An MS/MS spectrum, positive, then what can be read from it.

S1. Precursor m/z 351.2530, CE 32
> 60 %: 301.2161 [C20H29O2+ (loss of CH6O2)] 319.2270 [C20H31O3+ (loss of CH4O)]. 5–25 %: 93.0694 [C7H9+] 105.0696 [C8H9+] 119.0852 [C9H11+] 131.0854 [C10H11+] 133.1009 [C10H13+] 149.0959 [C10H13O+] 159.1167 [C12H15+] 169.0999 173.1313 185.1314 189.1297 191.1442 [C13H19O+] 202.8716 203.1442 [C14H19O+] 205.1213 218.8685 220.8852 237.0913 253.1222 273.2208 [C19H29O+ (loss of C2H6O3)] 274.9776 283.2055 [C20H27O+ (loss of CH8O3)] 291.2297 304.9440 322.9577 333.2438 [C21H33O3+ (loss of H2O)].
Annotation: C21H35O4+; most likely C21H34O4 as [M+H]+. No structure assigned. Estimated probability 0.92. RT 13.0 min.
Possible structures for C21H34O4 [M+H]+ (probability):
  0.14 CCCCCC(=O)CCC1CCC(=O)C1CC=CCCCC(=O)OC (in silico)
  0.06 CCCCCC(=O)C=CC1C(O)CCC1CC=CCCCC(=O)OC
  0.80 other

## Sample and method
Organism: Homo sapiens
MS platform: Thermo Q Exactive HF-X Orbitrap
Clinical group: low semen quality
Material: seminal plasma
Birth outcome: Not-live birth
Sample: seminal quality: LSQ; chromatography: Reversed phase; Acquity UPLC HSS T3 C18 (100 x 2.1mm, 1.8um)
Title: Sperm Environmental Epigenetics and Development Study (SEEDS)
